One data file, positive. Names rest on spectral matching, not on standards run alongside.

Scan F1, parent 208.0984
166.086[47][C9H12NO2+ loss of C2H2O] 162.090[19][C10H12NO+ loss of CH2O2] 120.081[100][C8H10N+ phenylalanine immonium]
What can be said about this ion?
Neutral formula C11H13NO3 ([M+H]+); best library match N-acetylphenylalanine, SMILES CC(=O)NC(Cc1ccccc1)C(=O)O. Isomers are not excluded. Retention 3.3 min.

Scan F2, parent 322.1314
186.091[19][C12H12NO+] 184.075[6][C12H10NO+] 168.079[2] 158.097[17][C11H12N+] 157.065[2] 143.072[5] 142.064[2] 141.068[3] 131.085[3] 131.049[4][C9H7O+] 130.064[33][C9H8N+] 129.069[3] 120.080[39][C8H10N+] 115.053[3] 111.043[8][C6H7O2+] 110.060[3] 110.022[2] 107.048[14][C7H7O+] 105.069[3] 103.053[21][C8H7+] 91.053[100][C7H7+] 85.028[5][C4H5O2+] 84.044[4] 83.048[4][C5H7O+] 83.013[8][C4H3O2+] 79.054[9][C6H7+] 73.028[17][C3H5O2+] 57.033[4] 55.054[2] 55.017[15][C3H3O+] 45.033[21][C2H5O+] 43.017[6][C2H3O+] 41.038[4]
Annotation?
C16H20NO6+; most likely C16H19NO6 as [M+H]+. No structure assigned. (p = 0.91). Retention 3.2 min.

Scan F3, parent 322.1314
304.117[3] 276.123[10][C15H18NO4+ loss of CH2O2] 258.112[25][C15H16NO3+ loss of CH2O2 + H2O] 250.108[17][C13H16NO4+ loss of C3H4O2] 240.103[2] 232.095[6][C13H14NO3+ loss of C3H6O3] 212.106[5][C14H14NO+] 204.102[24][C12H14NO2+] 186.091[100][C12H12NO+] 184.075[2] 176.072[3] 166.086[12][C9H12NO2+] 158.096[7][C11H12N+] 144.080[3] 139.038[3] 130.065[5][C9H8N+] 120.080[33][C8H10N+] 111.043[16][C6H7O2+] 103.054[3] 91.053[7][C7H7+] 85.028[2] 73.028[12][C3H5O2+] 45.032[3]
Annotation?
C16H20NO6+; most likely C16H19NO6 as [M+H]+. No structure assigned. Likely class: Carboxylic acids and derivatives. (p = 0.94). Retention 3.2 min.

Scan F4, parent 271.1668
116.070[8][C5H10NO2+] 86.096[51][C5H12N+] 70.065[100][C4H8N+] 44.049[12][C2H6N+] 43.053[4][C3H7+] 43.017[3]
Which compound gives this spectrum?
C13H23N2O4+; most likely C13H22N2O4 as [M+H]+. No structure assigned. (p = 0.99). Retention 3.2 min.
Structure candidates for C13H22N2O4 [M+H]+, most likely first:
CCC(C)C(NC(C)=O)C(=O)N1CCCC1C(=O)O (in silico) 18%
something else 82%

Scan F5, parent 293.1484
293.146[93][C13H22N2NaO4+ precursor] 275.078[4] 233.124[2] 196.094[100][C8H15NNaO3+ loss of C5H7NO] 183.037[3] 178.082[7] 166.976[2] 138.052[56][C5H9NNaO2+] 131.049[3] 123.043[3] 86.096[9][C5H12N+] 82.036[3] 82.025[8][C2H5NNaO+] 55.017[6][C3H3O+]
What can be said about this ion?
C13H22N2NaO4+; most likely C13H22N2O4 as [M+Na]+. No structure assigned. Likely class: Carboxylic acids and derivatives. (p = 0.96). Retention 3.2 min.
Structure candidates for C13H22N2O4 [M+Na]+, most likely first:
CCC(C)C(NC(C)=O)C(=O)N1CCCC1C(=O)O (in silico) 6%
CC(=O)NC(CC(C)C)C(=O)N1CCCC1C(=O)O 4%
something else 90%

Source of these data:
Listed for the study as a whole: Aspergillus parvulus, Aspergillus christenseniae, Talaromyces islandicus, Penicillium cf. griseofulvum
Mass spectrometer: 6545 Q-TOF LC/MS
Title: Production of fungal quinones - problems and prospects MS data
